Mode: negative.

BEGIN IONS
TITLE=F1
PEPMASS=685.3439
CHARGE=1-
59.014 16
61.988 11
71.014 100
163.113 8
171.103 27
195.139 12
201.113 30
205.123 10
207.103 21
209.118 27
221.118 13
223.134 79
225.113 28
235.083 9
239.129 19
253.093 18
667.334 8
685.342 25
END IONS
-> Peaks explained: 225.113 C12H17O4-, 223.134 C13H19O3-, 201.113 C10H17O4-, 71.014 C3H3O2-. Tentative composition C34H53O14-. (p = 0.81). Collision energy 27.5.

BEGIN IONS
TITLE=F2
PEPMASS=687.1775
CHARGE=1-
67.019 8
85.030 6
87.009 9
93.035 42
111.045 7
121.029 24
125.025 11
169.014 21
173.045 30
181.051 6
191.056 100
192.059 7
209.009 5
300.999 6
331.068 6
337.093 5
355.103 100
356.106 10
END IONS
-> Peaks explained: 355.103 C16H19O9-, 191.056 C7H11O6-, 173.045 C7H9O5-, 93.035 C6H5O-. Tentative composition C29H35O19-. (p = 0.89). Collision energy 27.5.

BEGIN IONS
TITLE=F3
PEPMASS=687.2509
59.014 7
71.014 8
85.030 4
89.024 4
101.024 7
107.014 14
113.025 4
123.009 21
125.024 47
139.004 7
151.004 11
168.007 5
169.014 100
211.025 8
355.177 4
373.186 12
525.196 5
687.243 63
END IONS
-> Unassigned. Collision energy 27.5.

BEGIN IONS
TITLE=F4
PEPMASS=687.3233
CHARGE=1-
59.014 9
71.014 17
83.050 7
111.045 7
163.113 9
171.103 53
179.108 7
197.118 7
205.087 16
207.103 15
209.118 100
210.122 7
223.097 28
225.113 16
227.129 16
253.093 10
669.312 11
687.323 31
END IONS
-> Ion C33H51O15-, likely [M-H]- of C33H52O15; structure open. (p = 0.75). Collision energy 27.5.

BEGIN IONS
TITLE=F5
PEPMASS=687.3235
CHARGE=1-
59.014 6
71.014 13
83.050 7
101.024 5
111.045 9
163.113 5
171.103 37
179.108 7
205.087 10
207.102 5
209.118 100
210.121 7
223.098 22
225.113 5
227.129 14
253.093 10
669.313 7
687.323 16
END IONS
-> Peaks explained: 223.098 C12H15O4-, 209.118 C12H17O3-, 171.103 C9H15O3-. Ion C33H51O15-, likely [M-H]- of C33H52O15; structure open. (p = 0.75). Collision energy 27.5.

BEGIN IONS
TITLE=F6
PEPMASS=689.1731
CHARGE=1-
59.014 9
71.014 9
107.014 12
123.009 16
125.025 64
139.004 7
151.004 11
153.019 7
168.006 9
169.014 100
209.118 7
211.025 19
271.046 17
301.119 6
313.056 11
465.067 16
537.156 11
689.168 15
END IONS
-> Ion C32H33O17-, likely [M-H]- of C32H34O17; structure open. (p = 0.95). Collision energy 27.5.

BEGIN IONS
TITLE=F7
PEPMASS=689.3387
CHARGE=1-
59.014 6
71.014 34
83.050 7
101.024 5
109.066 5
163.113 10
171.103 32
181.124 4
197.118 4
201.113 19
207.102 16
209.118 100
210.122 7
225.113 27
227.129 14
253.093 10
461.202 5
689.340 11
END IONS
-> Tentative composition C33H53O15-. (p = 0.81). Collision energy 27.5.

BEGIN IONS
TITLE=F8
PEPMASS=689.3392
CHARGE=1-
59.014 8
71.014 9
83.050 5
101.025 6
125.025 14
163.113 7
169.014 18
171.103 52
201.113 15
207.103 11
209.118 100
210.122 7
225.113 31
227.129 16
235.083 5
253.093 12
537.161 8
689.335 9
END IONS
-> Tentative composition C33H53O15-. (p = 0.81). Collision energy 27.5.

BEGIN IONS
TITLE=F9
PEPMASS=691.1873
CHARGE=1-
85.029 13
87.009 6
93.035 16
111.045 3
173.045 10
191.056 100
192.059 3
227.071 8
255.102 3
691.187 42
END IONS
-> Ion C32H35O17-, likely [M-H]- of C32H36O17; structure open. (p = 0.99). Collision energy 27.5.

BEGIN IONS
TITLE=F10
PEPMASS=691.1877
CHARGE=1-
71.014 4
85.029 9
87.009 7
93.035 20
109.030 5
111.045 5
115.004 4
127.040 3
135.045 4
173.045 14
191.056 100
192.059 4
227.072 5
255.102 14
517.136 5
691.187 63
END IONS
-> Ion C32H35O17-, likely [M-H]- of C32H36O17; structure open. (p = 0.99). Collision energy 27.5.

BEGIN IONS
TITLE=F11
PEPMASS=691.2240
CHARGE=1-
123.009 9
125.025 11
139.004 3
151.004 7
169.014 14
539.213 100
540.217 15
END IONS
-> Peaks explained: 539.213 C26H35O12-, 169.014 C7H5O5-, 125.025 C6H5O3-. Ion C33H39O16-, likely [M-H]- of C33H40O16; structure open. (p = 0.91). Collision energy 27.5.

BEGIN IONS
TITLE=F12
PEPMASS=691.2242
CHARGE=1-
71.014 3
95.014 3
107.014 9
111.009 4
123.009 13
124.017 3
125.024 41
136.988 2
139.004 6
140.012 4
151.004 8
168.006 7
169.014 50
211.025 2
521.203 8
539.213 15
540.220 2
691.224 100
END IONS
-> Ion C33H39O16-, likely [M-H]- of C33H40O16; structure open. (p = 0.96). Collision energy 27.5.

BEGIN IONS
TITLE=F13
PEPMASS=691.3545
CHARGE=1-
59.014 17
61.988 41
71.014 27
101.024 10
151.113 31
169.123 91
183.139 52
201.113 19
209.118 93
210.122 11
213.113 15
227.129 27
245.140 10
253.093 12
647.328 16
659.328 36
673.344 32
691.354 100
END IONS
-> Composition C33H55O15-; not identified further. (p = 0.93). Collision energy 27.5.

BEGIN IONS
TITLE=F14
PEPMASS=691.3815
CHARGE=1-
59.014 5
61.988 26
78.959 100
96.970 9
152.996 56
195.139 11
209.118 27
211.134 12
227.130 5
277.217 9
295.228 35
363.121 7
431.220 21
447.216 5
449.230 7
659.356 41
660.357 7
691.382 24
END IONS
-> Composition C34H60O12P-; not identified further. (p = 0.99). Collision energy 27.5.

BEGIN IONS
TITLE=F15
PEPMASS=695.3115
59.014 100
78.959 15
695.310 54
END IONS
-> No annotation. Collision energy 27.5.

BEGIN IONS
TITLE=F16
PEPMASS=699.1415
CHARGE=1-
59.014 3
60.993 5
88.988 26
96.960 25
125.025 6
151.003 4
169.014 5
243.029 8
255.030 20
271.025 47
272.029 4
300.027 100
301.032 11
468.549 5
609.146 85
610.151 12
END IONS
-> Ion C29H31O20-, likely [M+HCOO]- of C28H30O18; structure open. (p = 0.91). Collision energy 27.5.

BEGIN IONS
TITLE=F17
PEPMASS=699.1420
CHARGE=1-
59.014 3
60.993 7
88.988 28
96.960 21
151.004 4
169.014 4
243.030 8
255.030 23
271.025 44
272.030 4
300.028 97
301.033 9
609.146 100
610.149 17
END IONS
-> Ion C29H31O20-, likely [M+HCOO]- of C28H30O18; structure open. Class: Flavonoids. (p = 0.91). Collision energy 27.5.

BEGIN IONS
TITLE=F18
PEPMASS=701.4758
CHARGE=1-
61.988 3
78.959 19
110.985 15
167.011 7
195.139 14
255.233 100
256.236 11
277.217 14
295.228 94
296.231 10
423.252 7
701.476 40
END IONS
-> Assigned ions: 295.228 C18H31O3-, 255.233 C16H31O2-. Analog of *OCC(COP(=O)(O)OC)O* with * = 2 chains, 34:2 in total; mass difference +15.9949, +O. Likely C38H71O9P, observed as [M-H]-. Suggests an extra oxygen (hydroxylated or oxidized form). The formula is firmer than the structure. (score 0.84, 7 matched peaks). Collision energy 27.5.

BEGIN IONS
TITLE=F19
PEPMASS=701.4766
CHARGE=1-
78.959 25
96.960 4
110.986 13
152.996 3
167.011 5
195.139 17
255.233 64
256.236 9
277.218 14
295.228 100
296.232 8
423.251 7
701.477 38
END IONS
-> Fragment formulas: 295.228 C18H31O3-, 255.233 C16H31O2-. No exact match. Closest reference: *OCC(COP(=O)(O)OC)O* with * = 2 chains, 34:2 in total ([M-H]- 685.4814), shifted by +15.9949 (+O). Ion C38H70O9P-, neutral C38H71O9P. Suggests an extra oxygen (hydroxylated or oxidized form). The formula is firmer than the structure. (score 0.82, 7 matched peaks). Collision energy 27.5.

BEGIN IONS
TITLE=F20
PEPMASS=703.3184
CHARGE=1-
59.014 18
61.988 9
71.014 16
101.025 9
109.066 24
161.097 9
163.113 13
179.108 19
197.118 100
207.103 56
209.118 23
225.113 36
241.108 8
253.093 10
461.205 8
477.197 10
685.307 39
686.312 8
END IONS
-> Main product ions: 685.307 C33H49O15-, 207.103 C12H15O3-, 197.118 C11H17O3-. Ion C33H51O16-, likely [M-H]- of C33H52O16; structure open. (p = 0.82). Collision energy 27.5.

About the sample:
Organism listed for the study: Toxicodendron succedaneum
Acquired on: Q Exactive
Study: Reference metabolome of Toxicodendron succedaneum, several tissues, redundant spectra removed
